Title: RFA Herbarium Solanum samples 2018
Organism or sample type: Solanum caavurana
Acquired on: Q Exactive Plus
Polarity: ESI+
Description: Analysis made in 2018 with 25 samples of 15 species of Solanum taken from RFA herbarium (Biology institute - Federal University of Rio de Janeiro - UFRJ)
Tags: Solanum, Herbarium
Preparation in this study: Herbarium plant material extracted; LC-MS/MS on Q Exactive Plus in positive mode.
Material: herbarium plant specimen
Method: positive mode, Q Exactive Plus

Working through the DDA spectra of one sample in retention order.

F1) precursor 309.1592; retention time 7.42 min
121.0647 33 C8H9O+
164.1067 56 C10H14NO+
177.0548 3
189.1018 15 C11H13N2O+
309.1585 100 precursor
Identity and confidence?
Ion C19H21N2O2+, likely [M+H]+ of C19H20N2O2; structure open.

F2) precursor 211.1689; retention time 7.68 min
69.0703 10 C5H9+
81.0702 7 C6H9+
83.0496 8 C5H7O+
83.0858 7 C6H11+
85.0651 4 C5H9O+
95.0857 24 C7H11+
99.0807 6 C6H11O+
107.0857 12 C8H11+
109.0648 7 C7H9O+
109.1012 92 C8H13+
119.0855 28
121.1011 12 C9H13+ (loss of C4H10O2)
123.0802 11 C8H11O+ (loss of C5H12O)
123.1168 8 C9H15+ (loss of C4H8O2)
133.1010 21 C10H13+ (loss of C3H10O2)
135.1166 100 C10H15+ (loss of C3H8O2)
137.0958 22 C9H13O+ (loss of C4H10O)
139.1115 4 C9H15O+ (loss of C4H8O)
149.1319 8 C11H17+ (loss of C2H6O2)
151.1114 8 C10H15O+ (loss of C3H8O)
151.1478 19 C11H19+ (loss of C2H4O2)
153.1271 6 C10H17O+ (loss of C3H6O)
165.1631 5 C12H21+ (loss of CH2O2)
175.1478 47 C13H19+ (loss of 2 H2O)
193.1583 46 C13H21O+ (loss of H2O)
211.1685 9 precursor
What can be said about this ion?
The ion is C13H23O2+. May be an in-source fragment.

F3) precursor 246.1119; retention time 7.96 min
121.0647 35 C8H9O+
188.1065 9 C12H14NO+ (loss of C2H2O2)
200.1066 34 C13H14NO+ (loss of CH2O2)
218.1172 6 C13H16NO2+ (loss of CO)
228.1013 100 C14H14NO2+ (loss of H2O)
246.1120 8 precursor
Which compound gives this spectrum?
The ion is C14H16NO3+.

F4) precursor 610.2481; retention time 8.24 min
191.0697 74 C11H11O3+
245.0802 11 C14H13O4+
305.1011 49 C16H17O6+
323.1118 100 C16H19O7+
397.2469 4
498.0705 4
Best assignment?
Ion C29H40NO13+, likely [M+NH4]+ of C29H36O13; structure open. Class: Cinnamic acids and derivatives.
Chance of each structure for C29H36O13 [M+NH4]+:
- COc1ccc(C=CC(=O)OCC2(O)COC(OCC3OC(OCc4ccccc4)C(O)C(O)C3O)C2O)cc1OC (in silico) (0.14)
- other (0.86)

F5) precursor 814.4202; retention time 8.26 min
67.0546 13 C5H7+
95.0493 20 C6H7O+
175.1116 5 C12H15O+
281.1535 13 C19H21O2+
299.1635 19 C19H23O3+
313.2148 5
317.1736 33 C19H25O4+
359.2214 7 C22H31O4+
417.2410 5 C28H33O3+
435.2510 7
453.2599 5
489.2831 100 C28H41O7+
Which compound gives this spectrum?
Ion C40H64NO16+, likely [M+NH4]+ of C40H60O16; structure open. Class: Steroids and steroid derivatives.

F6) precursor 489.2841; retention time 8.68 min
65.0392 8 C5H5+
67.0547 58 C5H7+
95.0494 60 C6H7O+
95.0858 4 C7H11+
107.0854 7 C8H11+
109.1013 8 C8H13+
111.0804 3 C7H11O+
123.1168 8 C9H15+
125.0962 5 C8H13O+
127.1116 4 C8H15O+
145.1014 4 C11H13+
147.1165 16 C11H15+
153.0906 7 C9H13O2+
171.1013 6 C9H15O3+
175.1120 4 C12H15O+
185.1328 4 C14H17+
253.1585 3 C18H21O+
271.1692 3 C18H23O2+
281.1526 10 C19H21O2+
299.1632 35 C19H23O3+
317.1738 82 C19H25O4+
341.2104 4 C22H29O3+
359.2220 9 C22H31O4+
369.2417 11 C24H33O3+
371.2222 5 C23H31O4+
389.2473 4 C27H33O2+
407.2567 6 C27H35O3+ (loss of CH6O4)
417.2409 6 C28H33O3+ (loss of H8O4)
425.2682 9 C27H37O4+ (loss of CH2O2 + H2O)
435.2513 19 C28H35O4+ (loss of 3 H2O)
443.2799 7 C27H39O5+ (loss of CH2O2)
445.2979 6
453.2625 38 C28H37O5+ (loss of 2 H2O)
471.2738 26 C28H39O6+ (loss of H2O)
489.2841 100 precursor
Identity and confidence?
The ion is C28H41O7+. Class: Steroids and steroid derivatives.

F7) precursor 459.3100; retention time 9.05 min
67.0545 3 C5H7+
67.8825 3
83.0858 3 C6H11+
95.0495 3 C6H7O+
97.1013 4 C7H13+
99.0807 5 C6H11O+
107.0857 3 C8H11+
109.1012 3 C8H13+
125.0962 6 C8H13O+
133.1010 3 C10H13+
141.0541 3 C7H9O3+
143.1064 31 C8H15O2+
145.1009 3 C11H13+
157.1010 3 C12H13+
159.1170 3 C12H15+
187.0962 4 C9H15O4+
189.1116 3 C9H17O4+
209.1325 3 C16H17+
211.1482 4 C16H19+
251.1791 11 C19H23+
252.1862 3
253.1945 19 C19H25+
269.1896 24 C19H25O+
270.1978 3
271.2050 23 C19H27O+
279.2102 2 C21H27+
293.2258 3 C22H29+
297.2204 3 C21H29O+
311.2365 3 C22H31O+
377.2822 3
387.2678 4 C28H35O+ (loss of H8O4)
395.2938 3 C27H39O2+ (loss of CH2O2 + H2O)
405.2778 15 C28H37O2+ (loss of 3 H2O)
423.2897 15 C28H39O3+ (loss of 2 H2O)
441.2996 28 C28H41O4+ (loss of H2O)
459.3100 100 precursor
Annotation?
The ion is C28H43O5+. Class: Steroids and steroid derivatives.

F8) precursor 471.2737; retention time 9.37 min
67.0547 6 C5H7+
95.0493 5 C6H7O+
95.0857 4 C7H11+
109.1011 6 C8H13+
121.1008 3 C9H13+
123.1166 21 C9H15+
145.1009 3 C11H13+
147.1164 3 C11H15+
149.1325 2 C11H17+
151.1116 3 C10H15O+
157.1011 2 C12H13+
159.1165 4 C12H15+
185.1322 2 C14H17+
197.1322 3 C15H17+
203.0692 2 C12H11O3+
249.1101 7
275.1277 4 C16H19O4+
281.1535 5 C19H21O2+
285.1487 3 C18H21O3+
299.1638 10 C19H23O3+
303.1580 8 C18H23O4+
313.1422 3 C19H21O4+
313.2155 3 C21H29O2+
315.1601 2
317.1740 20 C19H25O4+
329.1767 3
341.1745 2 C21H25O4+
343.1889 2
359.2226 2
389.2471 4 C27H33O2+ (loss of CH6O4)
407.2570 5 C27H35O3+ (loss of CH2O2 + H2O)
417.2404 8
425.2678 17 C27H37O4+ (loss of CH2O2)
435.2520 22 C28H35O4+ (loss of 2 H2O)
453.2625 48 C28H37O5+ (loss of H2O)
471.2735 100 precursor
Identity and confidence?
The ion is C28H39O6+.

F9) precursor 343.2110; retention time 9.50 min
57.0340 11 C3H5O+
69.0339 7 C4H5O+
81.0701 5 C6H9+
95.0859 9 C7H11+
97.0649 5 C6H9O+
107.0855 5 C8H11+
109.0648 14 C7H9O+
121.0646 5 C8H9O+
121.1010 7 C9H13+
125.0962 7 C8H13O+
139.0750 10 C8H11O2+
139.1114 27 C9H15O+
149.0958 7 C10H13O+
153.0906 18 C9H13O2+
159.0801 8 C11H11O+
167.1061 7 C10H15O2+
185.1168 100 C10H17O3+
189.1273 4
203.1272 8 C10H19O4+
209.1167 5 C12H17O3+
217.1212 8
233.1530 11 C15H21O2+
235.1320 25
251.1636 8 C15H23O3+ (loss of C3H8O3)
253.1421 42
271.1685 12 C18H23O2+ (loss of H8O4)
289.1788 32 C18H25O3+ (loss of 3 H2O)
307.1894 48 C18H27O4+ (loss of 2 H2O)
325.2002 93 C18H29O5+ (loss of H2O)
343.2117 24 precursor
What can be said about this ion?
The ion is C18H31O6+.

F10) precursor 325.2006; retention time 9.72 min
57.0340 4 C3H5O+
67.0546 4 C5H7+
81.0701 3 C6H9+
93.0701 4 C7H9+
95.0492 6 C6H7O+
95.0856 6 C7H11+
97.0649 4 C6H9O+
97.1012 6 C7H13+
107.0855 3 C8H11+
109.0645 5 C7H9O+
109.1012 3 C8H13+
111.0804 4 C7H11O+
119.0855 3 C9H11+
121.0648 14 C8H9O+
123.0799 4 C8H11O+
125.0958 9 C8H13O+
131.0853 3 C10H11+
135.0793 3 C9H11O+
137.0958 10 C9H13O+
147.0800 3 C10H11O+
153.0903 7 C9H13O2+
159.0797 4 C11H11O+
189.1114 14 C9H17O4+
205.1216 5 C13H17O2+
219.1379 8 C14H19O2+
223.1328 8 C13H19O3+
233.1531 8 C15H21O2+ (loss of C3H8O3)
235.1316 3
243.1735 4 C17H23O+ (loss of CH6O4)
261.1844 7 C17H25O2+ (loss of CH2O2 + H2O)
271.1682 11 C18H23O2+ (loss of 3 H2O)
289.1791 43 C18H25O3+ (loss of 2 H2O)
302.0745 3
307.1894 71 C18H27O4+ (loss of H2O)
325.1996 100 precursor
Best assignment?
The ion is C18H29O5+.

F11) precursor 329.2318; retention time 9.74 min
67.0547 14 C5H7+
69.0703 4 C5H9+
71.0495 21 C4H7O+
81.0701 11 C6H9+
83.0858 13 C6H11+
85.0652 16 C5H9O+
93.0701 12 C7H9+
95.0856 6 C7H11+
97.1014 7 C7H13+
98.9841 5
107.0856 13 C8H11+
109.1012 24 C8H13+
111.0803 6 C7H11O+
119.0852 5 C9H11+
121.1010 11 C9H13+
123.1166 5 C9H15+
125.0961 16 C8H13O+
131.0853 6 C10H11+
133.1008 7 C10H13+
139.1115 23 C9H15O+
145.1009 7 C11H13+
147.1161 5 C11H15+
149.0959 8 C10H13O+
167.1063 5 C10H15O2+
185.1169 100 C10H17O3+
189.1120 15 C9H17O4+
203.1273 37 C10H19O4+
209.1535 6 C13H21O2+
211.1320 7 C12H19O3+
239.1793 4 C18H23+ (loss of H10O5)
257.1886 12
275.2000 58 C18H27O2+ (loss of 3 H2O)
293.2101 58 C18H29O3+ (loss of 2 H2O)
311.1839 11
311.2209 21 C18H31O4+ (loss of H2O)
329.2302 13 precursor
Best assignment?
The ion is C18H33O5+.

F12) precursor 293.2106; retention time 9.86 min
67.0553 6
69.0710 5
81.0702 10 C6H9+
83.0858 6 C6H11+
93.0700 5 C7H9+
95.0858 9 C7H11+
97.0649 7 C6H9O+
97.1013 7 C7H13+
105.0699 6 C8H9+
107.0856 25 C8H11+
109.1011 5 C8H13+
119.0855 8 C9H11+
121.1012 6 C9H13+
125.0959 13 C8H13O+
131.0855 4 C10H11+
133.1010 10 C10H13+
137.0957 4 C9H13O+
145.1006 8 C11H13+
147.1166 9 C11H15+
149.0958 9 C10H13O+
159.1164 5 C12H15+
163.1114 5 C11H15O+
189.1117 15
247.2051 5 C17H27O+ (loss of CH2O2)
257.1894 13 C18H25O+ (loss of 2 H2O)
275.1999 100 C18H27O2+ (loss of H2O)
293.2101 60 precursor
Annotation?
The ion is C18H29O3+. Class: Fatty Acyls.

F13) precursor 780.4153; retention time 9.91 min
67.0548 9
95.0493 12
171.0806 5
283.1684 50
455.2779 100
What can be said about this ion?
Unassigned.

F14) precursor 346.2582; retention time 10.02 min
67.0546 7
69.0702 10
81.0701 13
83.0857 5
93.0699 7
95.0857 12
97.1015 6
107.0855 13 C8H11+
109.1013 15 C8H13+
117.0693 4 C9H9+
119.0856 8 C9H11+
121.1006 7 C9H13+
123.1166 6 C9H15+
125.0961 6 C8H13O+
133.1008 17 C10H13+
135.1165 6 C10H15+
137.0952 5 C9H13O+
147.1158 8 C11H15+
149.1324 9 C11H17+
155.1061 30 C9H15O2+
159.1160 7 C12H15+
173.1168 77 C9H17O3+
177.1265 4 C12H17O+
189.1114 15
195.1375 44
213.1475 43 C12H21O3+
235.1688 12
247.2062 6 C17H27O+ (loss of CH9NO4)
257.1901 9 C18H25O+ (loss of H11NO4)
275.1999 100 C18H27O2+ (loss of H9NO3)
293.2101 48 C18H29O3+ (loss of 2 H2O + NH3)
311.2227 4
328.1900 6
Identity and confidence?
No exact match. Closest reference: FA 18:1;O3 ([M+NH4]+ 348.2744), shifted by -2.0157 (-H2). 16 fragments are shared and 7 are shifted. Ion C18H36NO5+, neutral C18H32O5. The scaffold is a hypothesis.

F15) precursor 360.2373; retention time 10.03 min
69.0340 6 C4H5O+
89.0599 5 C4H9O2+
113.0597 6 C6H9O2+
125.0960 5 C8H13O+
137.0960 10 C9H13O+
139.0753 13 C8H11O2+
185.1169 6 C10H17O3+
189.1119 9 C9H17O4+
217.1222 7
233.1530 5 C15H21O2+
235.1323 16
271.1681 4 C18H23O2+ (loss of H11NO4)
289.1790 12 C18H25O3+ (loss of H9NO3)
307.1890 18
325.2001 100 C18H29O5+ (loss of H2O + NH3)
343.2103 24 C18H31O6+ (loss of NH3)
Annotation?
Ion C18H34NO6+, likely [M+NH4]+ of C18H30O6; structure open.

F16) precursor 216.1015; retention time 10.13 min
121.0647 100 C8H9O+ (loss of C5H5NO)
188.1066 64 C12H14NO+ (loss of CO)
216.1014 13 precursor
Which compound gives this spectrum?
Ion C13H14NO2+, likely [M+H]+ of C13H13NO2; structure open.
Chance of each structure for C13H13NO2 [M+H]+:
- O=Cc1cccn1CCc1ccc(O)cc1 (in silico) (0.21)
- other (0.79)

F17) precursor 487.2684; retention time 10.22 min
65.0390 9 C5H5+
67.0547 71 C5H7+
95.0493 97 C6H7O+
95.0856 5 C7H11+
107.0854 7 C8H11+
109.1013 7 C8H13+
123.1168 7
143.0851 6 C11H11+
145.1009 10 C11H13+
251.1429 9 C18H19O+
253.1591 7
269.1527 8 C18H21O2+
279.1371 25 C19H19O2+
297.1476 98 C19H21O3+
299.1636 5 C19H23O3+
315.1581 100 C19H23O4+
339.1951 6 C22H27O3+
357.2045 22
387.2297 5
405.2427 6
415.2284 5
433.2353 20
451.2462 17 C28H35O5+ (loss of 2 H2O)
487.2681 92 precursor
Annotation?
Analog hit: Dihydrowithaferin A | CC1=C(CO)C(=O)OC(C(C)C2CCC3C4CC5OC56C(O)CCC(=O)C6(C)C4CCC23C)C1 | [M+H]+ | delta +13.9793 | +O -H2. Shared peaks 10, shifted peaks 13. Likely C28H38O7, observed as [M+H]+. Suggests CH2 oxidized to a carbonyl. The scaffold is a hypothesis.

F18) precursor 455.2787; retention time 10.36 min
64.0603 4
65.0391 8 C5H5+
67.0547 66 C5H7+
83.1028 4
95.0493 65 C6H7O+
95.0858 8 C7H11+
96.9956 8
107.0855 10 C8H11+
121.0647 5 C8H9O+
123.1171 5 C9H15+
143.0852 12 C11H11+
163.1107 4 C11H15O+
169.1007 9 C13H13+
171.0799 14 C12H11O+
181.1008 4 C14H13+
195.1161 6 C15H15+
197.0964 9 C14H13O+
207.1168 8 C16H15+
223.1468 5
237.1636 24 C18H21+
247.1491 6
265.1571 27
267.1748 5 C19H23O+
283.1684 64 C19H23O2+
325.2147 12
373.2517 8 C27H33O+ (loss of CH6O4)
391.2620 16 C27H35O2+ (loss of CH2O2 + H2O)
401.2460 15 C28H33O2+ (loss of 3 H2O)
419.2580 31 C28H35O3+ (loss of 2 H2O)
437.2703 36
455.2798 100 precursor
What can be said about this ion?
Ion C28H39O5+, likely [M+H]+ of C28H38O5; structure open. Class: Steroids and steroid derivatives.
